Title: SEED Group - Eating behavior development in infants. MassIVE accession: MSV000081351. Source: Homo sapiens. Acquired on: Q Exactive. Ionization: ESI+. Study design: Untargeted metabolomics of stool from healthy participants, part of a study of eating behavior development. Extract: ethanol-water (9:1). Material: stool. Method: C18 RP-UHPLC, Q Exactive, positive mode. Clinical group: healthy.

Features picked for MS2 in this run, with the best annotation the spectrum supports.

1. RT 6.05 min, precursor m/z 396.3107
ms2 = {55.0547: 0.027, 60.0812: (0.145, "C3H10N+"), 69.0702: (0.064, "C5H9+"), 81.0700: 0.037, 83.0857: 0.034, 85.0285: (1.000, "C4H5O2+"), 95.0855: 0.039, 97.1012: 0.027, 109.1012: 0.022, 144.1019: (0.040, "C7H14NO2+"), 217.1952: 0.023, 396.3110: (0.447, "C23H42NO4+ (precursor)")}
Interpretation: Level 3: CAR 16:2 | C23H41NO4 | [M+H]+.

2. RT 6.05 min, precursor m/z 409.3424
ms2 = {84.0809: (1.000, "C5H10N+"), 129.1022: (0.121, "C6H13N2O+"), 130.0863: (0.152, "C6H12NO2+"), 147.1128: (0.089, "C6H15N2O2+"), 346.3108: (0.051, "C23H40NO+ loss of CH5NO2"), 409.3426: (0.193, "C24H45N2O3+ (precursor)")}
Interpretation: Ion C24H45N2O3+, likely [M+H]+ of C24H44N2O3; structure open. Likely class: Carboxylic acids and derivatives. (p = 0.99)

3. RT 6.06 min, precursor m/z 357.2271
ms2 = {55.0547: (0.099, "C4H7+"), 57.0703: (0.070, "C4H9+"), 67.0545: (0.211, "C5H7+"), 69.0702: (0.208, "C5H9+"), 79.0544: (0.463, "C6H7+"), 81.0700: (0.642, "C6H9+"), 83.0856: (0.129, "C6H11+"), 93.0699: (0.576, "C7H9+"), 95.0855: (1.000, "C7H11+"), 97.1011: (0.090, "C7H13+"), 99.0804: (0.068, "C6H11O+"), 107.0855: (0.860, "C8H11+"), 109.1012: (0.281, "C8H13+"), 121.1011: (0.977, "C9H13+"), 135.1167: (0.571, "C10H15+"), 149.1325: (0.154, "C11H17+"), 177.1638: (0.870, "C13H21+"), 237.1848: (0.068, "C15H25O2+")}
Interpretation: Ion C19H33O6+, likely [M+H]+ of C19H32O6; structure open. (p = 0.98)

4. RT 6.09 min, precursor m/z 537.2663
ms2 = {71.0858: (0.099, "C5H11+"), 81.0700: (0.115, "C6H9+"), 89.0598: (0.358, "C4H9O2+"), 93.0699: (0.098, "C7H9+"), 95.0855: (0.148, "C7H11+"), 105.0700: (0.082, "C8H9+"), 107.0856: (0.096, "C8H11+"), 109.1012: (0.082, "C8H13+"), 119.0859: (0.092, "C9H11+"), 121.1011: (0.093, "C9H13+"), 133.0860: 0.195, 133.1009: 0.108, 147.1171: (0.084, "C11H15+"), 275.2009: (0.082, "C18H27O2+"), 357.2039: (0.298, "C20H30NaO4+"), 417.2246: (0.354, "C22H34NaO6+"), 477.2457: (0.407, "C24H38NaO8+ loss of C2H4O2"), 537.2661: (1.000, "C26H42NaO10+ (precursor)")}
Interpretation: Ion C26H42NaO10+, likely [M+Na]+ of C26H42O10; structure open. (p = 0.98)

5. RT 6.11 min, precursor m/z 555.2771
ms2 = {57.0703: (0.163, "C4H9+"), 67.0546: (0.155, "C5H7+"), 69.0338: (1.000, "C4H5O+"), 81.0700: (0.154, "C6H9+"), 89.0597: (0.293, "C4H9O2+"), 91.0542: (0.166, "C7H7+"), 93.0699: (0.330, "C7H9+"), 95.0855: (0.232, "C7H11+"), 105.0699: (0.156, "C8H9+"), 117.0698: (0.373, "C9H9+"), 131.0855: (0.268, "C10H11+"), 133.0858: 0.158, 133.1011: 0.441, 159.1169: (0.497, "C12H15+"), 177.1273: (0.584, "C12H17O+"), 435.2348: (0.217, "C22H36NaO7+"), 495.2563: (0.588, "C24H40NaO9+ loss of C2H4O2"), 555.2770: (0.986, "C26H44NaO11+ (precursor)")}
Interpretation: The ion is C26H44NaO11+. This ion alone may not settle the call. (p = 0.93)

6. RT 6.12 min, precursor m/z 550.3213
ms2 = {67.0546: (0.053, "C5H7+"), 69.0338: (1.000, "C4H5O+"), 71.0858: (0.061, "C5H11+"), 81.0336: (0.075, "C5H5O+"), 81.0700: (0.052, "C6H9+"), 89.0597: (0.155, "C4H9O2+"), 93.0699: (0.121, "C7H9+"), 95.0855: (0.147, "C7H11+"), 109.1012: (0.052, "C8H13+"), 117.0698: (0.141, "C9H9+"), 129.0546: (0.223, "C6H9O3+"), 131.0856: (0.085, "C10H11+"), 133.0858: 0.076, 133.1011: 0.123, 159.1169: (0.258, "C12H15+"), 177.1273: (0.714, "C12H17O+"), 297.1690: (0.075, "C16H25O5+"), 357.1909: (0.250, "C18H29O7+")}
Interpretation: Ion C26H48NO11+, likely [M+NH4]+ of C26H44O11; structure open. Likely class: Carboxylic acids and derivatives. (p = 0.94)

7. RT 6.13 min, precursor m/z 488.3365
ms2 = {60.0812: (0.123, "C3H10N+"), 67.0545: 0.032, 79.0544: 0.026, 81.0700: 0.025, 85.0284: (1.000, "C4H5O2+"), 91.0542: 0.025, 93.0698: 0.025, 144.1019: (0.062, "C7H14NO2+"), 145.0494: (0.124, "C6H9O4+"), 365.1435: 0.044, 383.1560: 0.133, 401.1669: 0.759, 402.1700: 0.091, 419.1773: 0.163, 420.1804: 0.021, 424.1830: 0.028, 488.3362: (0.285, "C29H46NO5+ (precursor)")}
Interpretation: The ion is C29H46NO5+. Likely class: Fatty Acyls. (p = 0.97)

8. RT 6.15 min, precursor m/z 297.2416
ms2 = {57.0703: (0.676, "C4H9+"), 67.0545: (0.410, "C5H7+"), 69.0702: (0.713, "C5H9+"), 71.0858: (0.605, "C5H11+"), 81.0700: (0.782, "C6H9+"), 83.0856: (0.618, "C6H11+"), 93.0699: (0.451, "C7H9+"), 95.0855: (0.957, "C7H11+"), 97.1012: (0.465, "C7H13+"), 107.0855: (0.509, "C8H11+"), 109.1012: (1.000, "C8H13+"), 121.1012: (0.701, "C9H13+"), 123.1166: (0.398, "C9H15+"), 135.1168: (0.565, "C10H15+"), 149.1324: (0.627, "C11H17+"), 219.2107: (0.555, "C16H27+ loss of C2H6O3"), 237.2213: (0.489, "C16H29O+ loss of C2H4O2"), 279.2315: (0.791, "C18H31O2+ loss of H2O")}
Interpretation: The ion is C18H33O3+. (p = 1.00)

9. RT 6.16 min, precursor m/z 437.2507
ms2 = {70.0645: 0.049, 81.0690: (0.099, "C6H9+"), 93.0688: 0.052, 95.0844: 0.136, 107.0855: (0.051, "C8H11+"), 109.1012: (0.088, "C8H13+"), 116.0705: 0.047, 121.1012: (0.068, "C9H13+"), 133.1011: 0.049, 135.1168: (0.086, "C10H15+"), 158.0925: 0.086, 161.1325: (0.047, "C12H17+"), 175.1190: 0.048, 199.1691: (0.067, "C12H23O2+"), 217.1952: (0.074, "C16H25+"), 317.2083: (0.267, "C18H30NaO3+"), 377.2300: (0.552, "C20H34NaO5+ loss of C2H4O2"), 437.2510: (1.000, "C22H38NaO7+ (precursor)")}
Interpretation: Ion C22H38NaO7+, likely [M+Na]+ of C22H38O7; structure open. (p = 0.96)

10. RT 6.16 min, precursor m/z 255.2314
ms2 = {55.0547: (0.373, "C4H7+"), 57.0703: (0.950, "C4H9+"), 69.0702: (0.904, "C5H9+"), 71.0858: (0.740, "C5H11+"), 81.0700: (0.708, "C6H9+"), 83.0856: (1.000, "C6H11+"), 85.1012: (0.451, "C6H13+"), 93.0699: (0.423, "C7H9+"), 95.0855: (0.650, "C7H11+"), 97.0648: (0.359, "C6H9O+"), 97.1012: (0.758, "C7H13+"), 107.0855: (0.482, "C8H11+"), 109.1012: (0.399, "C8H13+"), 121.1011: (0.603, "C9H13+"), 135.1167: (0.708, "C10H15+"), 149.1325: 0.627, 163.1481: 0.398, 219.2108: (0.785, "C16H27+ loss of 2 H2O")}
Interpretation: The ion is C16H31O2+. Likely class: Fatty Acyls. (p = 1.00)

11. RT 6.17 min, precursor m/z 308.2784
ms2 = {57.0703: (0.148, "C4H9+"), 71.0858: (0.197, "C5H11+"), 85.1012: (0.191, "C6H13+"), 89.0597: 0.944, 107.0702: (0.056, "C4H11O3+"), 133.0859: 0.156, 151.0965: (1.000, "C6H15O4+"), 152.0998: 0.030, 291.2521: 0.028}
Interpretation: Ion C16H38NO4+, likely [M+NH4]+ of C16H34O4; structure open. Likely class: Organooxygen compounds. (p = 0.97).
Ranked candidates for C16H34O4 [M+NH4]+: 2-[2-(2-decoxyethoxy)ethoxy]ethanol, CCCCCCCCCCOCCOCCOCCO 49% | 2-[2-[2-(8-methylnonoxy)ethoxy]ethoxy]ethanol, CC(C)CCCCCCCOCCOCCOCCO 14% | 2-[2-[2-(3-methylnonoxy)ethoxy]ethoxy]ethanol, CCCCCCC(C)CCOCCOCCOCCO 6% | 2-[2-[2-(7-methylnonoxy)ethoxy]ethoxy]ethanol, CCC(C)CCCCCCOCCOCCOCCO 4% | none of these 27%

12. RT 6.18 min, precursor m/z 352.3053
ms2 = {57.0703: (0.161, "C4H9+"), 71.0858: (0.174, "C5H11+"), 85.1012: (0.174, "C6H13+"), 89.0597: 1.000, 95.0854: 0.036, 107.0702: (0.083, "C4H11O3+"), 133.0859: 0.507, 151.0965: (0.090, "C6H15O4+"), 151.1482: 0.021, 177.1121: 0.099, 195.1226: (0.846, "C8H19O5+"), 196.1260: 0.026, 293.1725: 0.023, 335.2790: (0.092, "C18H39O5+ loss of NH3")}
Interpretation: Ion C18H42NO5+, likely [M+NH4]+ of C18H38O5; structure open. Likely class: Organooxygen compounds. (p = 0.96).
Ranked candidates for C18H38O5 [M+NH4]+: 2-[2-[2-(2-decoxyethoxy)ethoxy]ethoxy]ethanol, CCCCCCCCCCOCCOCCOCCOCCO 37% | 2-[2-[2-[2-(8-methylnonoxy)ethoxy]ethoxy]ethoxy]ethanol, CC(C)CCCCCCCOCCOCCOCCOCCO 5% | none of these 58%

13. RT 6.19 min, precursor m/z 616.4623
ms2 = {57.0703: (0.133, "C4H9+"), 71.0858: (0.165, "C5H11+"), 73.0651: (0.044, "C4H9O+"), 85.1013: (0.179, "C6H13+"), 87.0441: (0.081, "C4H7O2+"), 89.0597: (1.000, "C4H9O2+"), 99.1168: (0.024, "C7H15+"), 117.0910: (0.044, "C6H13O2+"), 131.0703: (0.025, "C6H11O3+"), 133.0859: 0.535, 141.1637: 0.033, 177.1122: (0.141, "C8H17O4+"), 221.1386: (0.027, "C10H21O5+"), 459.2802: 0.022}
Interpretation: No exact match. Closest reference: Polidocanol, CCCCCCCCCCCCOCCOCCOCCOCCOCCOCCOCCOCCOCCO ([M+NH4]+ 600.4681), shifted by +15.9949 (+O). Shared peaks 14, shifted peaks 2. Formula C30H62O11, [M+NH4]+. Likely change: an extra oxygen (hydroxylated or oxidized form). Treat the relationship as a lead only.

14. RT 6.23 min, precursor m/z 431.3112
ms2 = {60.0448: (0.144, "C2H6NO+"), 81.0700: (0.169, "C6H9+"), 95.0855: (0.197, "C7H11+"), 106.0499: (0.514, "C3H8NO3+"), 109.1012: (0.146, "C8H13+"), 116.0342: (0.149, "C4H6NO3+"), 121.1011: (0.134, "C9H13+"), 123.1168: (0.098, "C9H15+"), 135.1167: (0.142, "C10H15+"), 145.0608: (1.000, "C5H9N2O3+"), 217.1952: (0.319, "C16H25+"), 235.2059: (0.104, "C16H27O+"), 280.2629: (0.201, "C18H34NO+"), 295.2260: (0.104, "C18H31O3+"), 298.2733: (0.244, "C18H36NO2+"), 326.2687: (0.263, "C19H36NO3+"), 395.2907: (0.111, "C22H39N2O4+ loss of 2 H2O"), 413.3011: (0.219, "C22H41N2O5+ loss of H2O")}
Interpretation: Ion C22H43N2O6+, likely [M+H]+ of C22H42N2O6; structure open. Likely class: Carboxylic acids and derivatives. (p = 1.00)

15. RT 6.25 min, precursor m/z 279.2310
ms2 = {67.0545: (0.697, "C5H7+"), 69.0701: (0.097, "C5H9+"), 79.0543: (0.060, "C6H7+"), 81.0700: (0.976, "C6H9+"), 83.0856: (0.065, "C6H11+"), 93.0699: (0.103, "C7H9+"), 95.0855: (1.000, "C7H11+"), 107.0855: (0.104, "C8H11+"), 109.1012: (0.354, "C8H13+"), 121.1011: (0.116, "C9H13+"), 123.1167: (0.222, "C9H15+"), 131.0854: (0.073, "C10H11+"), 135.1168: (0.092, "C10H15+"), 137.1324: (0.151, "C10H17+"), 149.1324: (0.069, "C11H17+"), 151.1481: (0.056, "C11H19+"), 173.1324: 0.116, 279.2312: (0.238, "C18H31O2+ (precursor)")}
Interpretation: The ion is C18H31O2+. Likely class: Fatty Acyls. (p = 1.00)

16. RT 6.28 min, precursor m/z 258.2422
ms2 = {57.0703: (0.128, "C4H9+"), 58.0656: 0.028, 62.0604: (0.120, "C2H8NO+"), 71.0858: (0.074, "C5H11+"), 72.0447: (0.121, "C3H6NO+"), 85.1013: 0.034, 212.2373: (0.096, "C14H30N+ loss of CH2O2"), 230.2479: (1.000, "C14H32NO+ loss of CO"), 231.2512: 0.062, 240.2322: (0.391, "C15H30NO+ loss of H2O"), 241.2354: 0.022, 258.2425: (0.888, "C15H32NO2+ (precursor)")}
Interpretation: Ion C15H32NO2+, likely [M+H]+ of C15H31NO2; structure open. Likely class: Carboxylic acids and derivatives. (p = 0.93).
Ranked candidates for C15H31NO2 [M+H]+: CCCCCCCCCCCCN(C=O)CCO (in silico) 20% | none of these 80%

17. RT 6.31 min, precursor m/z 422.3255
ms2 = {55.0548: 0.028, 57.0704: (0.050, "C4H9+"), 60.0812: (0.199, "C3H10N+"), 67.0546: (0.145, "C5H7+"), 69.0702: (0.057, "C5H9+"), 71.0859: 0.035, 81.0701: (0.211, "C6H9+"), 85.0285: (1.000, "C4H5O2+"), 89.0598: 0.103, 93.0700: (0.042, "C7H9+"), 95.0856: (0.217, "C7H11+"), 107.0855: 0.028, 109.1012: (0.117, "C8H13+"), 121.1013: 0.037, 123.1168: (0.052, "C9H15+"), 133.0860: 0.044, 144.1020: (0.052, "C7H14NO2+"), 422.3267: (0.546, "C25H44NO4+ (precursor)")}
Interpretation: Fragments are those of a acylcarnitine. Mass fits CAR 18:3, C25H43NO4, as [M+H]+. Double-bond position and branching are not determined.

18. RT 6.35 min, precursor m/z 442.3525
ms2 = {60.0812: (0.128, "C3H10N+"), 67.0546: 0.028, 69.0702: (0.058, "C5H9+"), 81.0700: (0.072, "C6H9+"), 83.0856: (0.048, "C6H11+"), 85.0285: (1.000, "C4H5O2+"), 95.0855: (0.077, "C7H11+"), 97.1012: 0.031, 103.0390: 0.031, 109.1012: (0.053, "C8H13+"), 123.1168: 0.029, 133.1011: 0.028, 144.1020: (0.047, "C7H14NO2+"), 145.0495: (0.068, "C6H9O4+"), 147.1168: 0.027, 165.0911: (0.119, "C10H13O2+"), 203.1795: 0.029, 442.3525: (0.514, "C25H48NO5+ (precursor)")}
Interpretation: Fragments are those of a acylcarnitine. Mass fits CAR 18:1;O, C25H47NO5, as [M+H]+.

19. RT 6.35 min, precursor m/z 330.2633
ms2 = {57.0703: (0.062, "C4H9+"), 67.0546: (0.052, "C5H7+"), 69.0702: (0.103, "C5H9+"), 76.0395: (1.000, "C2H6NO2+"), 81.0700: (0.120, "C6H9+"), 83.0857: (0.108, "C6H11+"), 93.0699: (0.046, "C7H9+"), 95.0855: (0.087, "C7H11+"), 97.1012: (0.105, "C7H13+"), 107.0855: (0.056, "C8H11+"), 109.1012: (0.062, "C8H13+"), 120.0655: 0.080, 121.1011: (0.114, "C9H13+"), 123.1168: (0.055, "C9H15+"), 135.1168: (0.098, "C10H15+"), 149.1325: (0.056, "C11H17+"), 219.2108: (0.051, "C16H27+"), 312.2526: (0.169, "C18H34NO3+ loss of H2O")}
Interpretation: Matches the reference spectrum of 3-hydroxyhexadecanoyl glycine. Formula C18H35NO4, ion [M+H]+, structure CCCCCCCCCCCCCC(O)CC(=O)NCC(=O)O. Chain, branch and double-bond positions are not determined. Class: Carboxylic acids and derivatives.

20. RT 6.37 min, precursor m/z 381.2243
ms2 = {67.0546: (0.047, "C5H7+"), 72.0811: 0.240, 81.0700: (0.105, "C6H9+"), 83.0104: (0.041, "C2H4NaO2+"), 93.0700: 0.037, 95.0855: (0.120, "C7H11+"), 97.1013: 0.039, 109.1013: (0.140, "C8H13+"), 118.0862: 0.179, 123.1168: (0.111, "C9H15+"), 128.0706: 0.101, 137.1326: 0.038, 179.1796: (0.105, "C13H23+"), 261.1823: (0.345, "C15H26NaO2+"), 321.2035: (1.000, "C17H30NaO4+ loss of C2H4O2"), 322.2076: 0.067, 335.1902: 0.037, 381.2248: (0.870, "C19H34NaO6+ (precursor)")}
Interpretation: Ion C19H34NaO6+, likely [M+Na]+ of C19H34O6; structure open. (p = 0.94)

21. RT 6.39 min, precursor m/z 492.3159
ms2 = {67.0546: (0.127, "C5H7+"), 69.0338: (0.465, "C4H5O+"), 79.0544: (0.132, "C6H7+"), 81.0700: (0.249, "C6H9+"), 85.0285: (0.153, "C4H5O2+"), 89.0598: (0.129, "C4H9O2+"), 91.0542: (0.215, "C7H7+"), 93.0699: (0.184, "C7H9+"), 95.0855: (0.326, "C7H11+"), 105.0699: (0.262, "C8H9+"), 119.0855: (0.458, "C9H11+"), 121.1012: (0.140, "C9H13+"), 133.1012: 0.300, 135.1168: (0.200, "C10H15+"), 161.1325: (0.945, "C12H17+"), 179.1430: (1.000, "C12H19O+"), 239.1641: (0.636, "C14H23O3+"), 299.1845: (0.320, "C16H27O5+")}
Interpretation: Ion C24H46NO9+, likely [M+NH4]+ of C24H42O9; structure open. (p = 0.95)

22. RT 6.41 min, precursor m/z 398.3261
ms2 = {60.0812: (0.122, "C3H10N+"), 85.0285: (1.000, "C4H5O2+"), 144.1019: 0.029, 339.2533: 0.032, 398.3266: (0.384, "C23H44NO4+ (precursor)")}
Interpretation: The ion is C23H44NO4+. Likely class: Fatty Acyls. (p = 1.00)

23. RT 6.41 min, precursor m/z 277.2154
ms2 = {57.0703: (0.167, "C4H9+"), 67.0545: (0.173, "C5H7+"), 71.0858: (0.233, "C5H11+"), 79.0544: (0.214, "C6H7+"), 81.0700: (0.278, "C6H9+"), 93.0699: (0.422, "C7H9+"), 95.0855: (0.225, "C7H11+"), 99.0804: (0.157, "C6H11O+"), 105.0699: (0.099, "C8H9+"), 107.0855: (0.269, "C8H11+"), 119.0855: (0.106, "C9H11+"), 121.1012: (0.286, "C9H13+"), 135.1168: (0.319, "C10H15+"), 149.1325: (0.115, "C11H17+"), 179.1070: (0.119, "C11H15O2+ loss of C7H14"), 179.1430: (0.343, "C12H19O+ loss of C6H10O"), 235.1693: (1.000, "C15H23O2+ loss of C3H6"), 277.2153: (0.334, "C18H29O2+ (precursor)")}
Interpretation: The ion is C18H29O2+. (p = 1.00)

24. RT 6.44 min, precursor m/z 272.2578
ms2 = {57.0703: (0.085, "C4H9+"), 62.0605: (1.000, "C2H8NO+"), 67.0545: 0.023, 69.0702: 0.036, 71.0858: (0.070, "C5H11+"), 81.0700: (0.045, "C6H9+"), 85.1012: 0.038, 87.0441: 0.030, 95.0855: (0.074, "C7H11+"), 109.1012: 0.036, 212.2372: (0.060, "C14H30N+ loss of C2H4O2"), 230.2478: (0.388, "C14H32NO+ loss of C2H2O"), 231.2510: 0.025, 254.2478: (0.085, "C16H32NO+ loss of H2O"), 255.2314: (0.139, "C16H31O2+ loss of NH3"), 272.2581: (0.294, "C16H34NO2+ (precursor)")}
Interpretation: Lipid: NAE 14:0 (C16H33NO2, [M+H]+). The spectrum gives chain length, not branching or attachment site.

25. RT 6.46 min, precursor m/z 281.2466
ms2 = {55.0547: (0.365, "C4H7+"), 57.0703: (0.310, "C4H9+"), 69.0702: (1.000, "C5H9+"), 81.0700: (0.519, "C6H9+"), 83.0856: (0.854, "C6H11+"), 95.0855: (0.567, "C7H11+"), 97.1012: (0.866, "C7H13+"), 107.0855: (0.216, "C8H11+"), 109.1012: (0.399, "C8H13+"), 111.1168: (0.393, "C8H15+"), 119.0855: (0.251, "C9H11+"), 121.1011: (0.237, "C9H13+"), 133.1011: 0.340, 135.1167: (0.211, "C10H15+"), 147.1168: (0.281, "C11H15+"), 161.1325: 0.256, 245.2262: (0.467, "C18H29+ loss of 2 H2O"), 263.2366: (0.298, "C18H31O+ loss of H2O")}
Interpretation: The ion is C18H33O2+. Likely class: Fatty Acyls. (p = 1.00)

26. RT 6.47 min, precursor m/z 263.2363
ms2 = {67.0545: (0.458, "C5H7+"), 81.0700: (0.871, "C6H9+"), 93.0699: (0.232, "C7H9+"), 95.0855: (0.997, "C7H11+"), 107.0855: (0.216, "C8H11+"), 109.1012: (0.685, "C8H13+"), 119.0855: (0.241, "C9H11+"), 121.1011: (0.293, "C9H13+"), 123.1168: (0.323, "C9H15+"), 133.1011: 0.315, 135.1167: (0.220, "C10H15+"), 147.1168: (0.246, "C11H15+"), 149.1325: (0.204, "C11H17+"), 161.1325: (0.235, "C12H17+"), 163.1481: (0.161, "C12H19+"), 175.1482: (0.174, "C13H19+ loss of C5H12O"), 245.2262: (0.718, "C18H29+ loss of H2O"), 263.2366: (1.000, "C18H31O+ (precursor)")}
Interpretation: The ion is C18H31O+. Likely class: Fatty Acyls. (p = 1.00)

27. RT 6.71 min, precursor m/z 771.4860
ms2 = {87.0441: (0.041, "C4H7O2+"), 89.0598: (0.140, "C4H9O2+"), 111.0417: (0.087, "C4H8NaO2+"), 127.0365: (0.048, "C4H8NaO3+"), 133.0855: 0.048, 155.0680: (0.081, "C6H12NaO3+"), 171.0630: (0.042, "C6H12NaO4+"), 183.0997: (0.032, "C8H16NaO3+"), 199.0940: (0.072, "C8H16NaO4+"), 200.1014: 0.028, 215.0897: (0.032, "C8H16NaO5+"), 243.1196: (0.072, "C10H20NaO5+"), 271.1502: (0.048, "C12H24NaO5+"), 287.1459: (0.050, "C12H24NaO6+"), 331.1733: (0.040, "C14H28NaO7+"), 419.2257: 0.029, 685.3815: 0.042, 771.4868: (1.000, "C39H72NaO13+ (precursor)")}
Interpretation: Ion C39H72NaO13+, likely [M+Na]+ of C39H72O13; structure open. (p = 0.96).
Ranked candidates for C39H72O13 [M+Na]+: CCCCCCC(C)(C)c1ccc(OCCOCCOCCOCCOCCOCCOCCOCCOCCOCCOCCOCCO)cc1 14% | CCCCCCCCCc1ccc(OCCOCCOCCOCCOCCOCCOCCOCCOCCOCCOCCOCCO)cc1 11% | none of these 75%

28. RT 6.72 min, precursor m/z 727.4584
ms2 = {57.0704: (0.024, "C4H9+"), 71.0859: (0.026, "C5H11+"), 87.0441: (0.036, "C4H7O2+"), 89.0597: (0.146, "C4H9O2+"), 111.0417: (0.054, "C4H8NaO2+"), 127.0367: (0.032, "C4H8NaO3+"), 133.0859: 0.070, 155.0678: (0.043, "C6H12NaO3+"), 171.0626: (0.036, "C6H12NaO4+"), 177.1122: (0.024, "C8H17O4+"), 199.0941: (0.054, "C8H16NaO4+"), 215.0894: (0.024, "C8H16NaO5+"), 243.1203: (0.031, "C10H20NaO5+"), 271.1513: (0.032, "C12H24NaO5+"), 287.1465: (0.038, "C12H24NaO6+"), 375.2010: (0.031, "C18H31O8+"), 641.3469: 0.027, 727.4606: (1.000, "C37H68NaO12+ (precursor)")}
Interpretation: Ion C37H68NaO12+, likely [M+Na]+ of C37H68O12; structure open. (p = 0.94).
Ranked candidates for C37H68O12 [M+Na]+: CCCCCCC(C)(C)c1ccc(OCCOCCOCCOCCOCCOCCOCCOCCOCCOCCOCCO)cc1 11% | CCCCCCCCCc1ccc(OCCOCCOCCOCCOCCOCCOCCOCCOCCOCCOCCO)cc1 11% | none of these 78%

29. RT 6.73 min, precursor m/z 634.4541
ms2 = {57.0704: (0.154, "C4H9+ from *CCCC"), 71.0858: (0.365, "C5H11+ from *CCCCC"), 85.1013: (0.218, "C6H13+ from *CCCCCC"), 87.0441: (0.193, "C4H7O2+"), 89.0597: (1.000, "C4H9O2+ from *CCOCCO"), 93.0699: (0.055, "C7H9+"), 95.0855: 0.047, 119.0856: (0.052, "C9H11+"), 121.0648: (0.182, "C8H9O+"), 131.0704: (0.054, "C6H11O3+"), 133.0859: 0.562, 147.0804: (0.086, "C10H11O+"), 149.0962: (0.042, "C10H13O+"), 165.0911: (0.096, "C10H13O2+"), 177.1123: (0.141, "C8H17O4+ from *CCOCCOCCOCCO"), 247.2055: (0.160, "C17H27O+ from *CCOc1ccc(CCCCCCCCC)cc1"), 257.2263: 0.063, 291.2313: (0.204, "C19H31O2+ from *CCOCCOc1ccc(CCCCCCCCC)cc1")}
Interpretation: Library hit: Nonoxynol-9; C33H60O10; [M+NH4]+; C(CCCC)CCCCc1ccc(OCCOCCOCCOCCOCCOCCOCCOCCOCCO)cc1. Class: Phenol ethers.
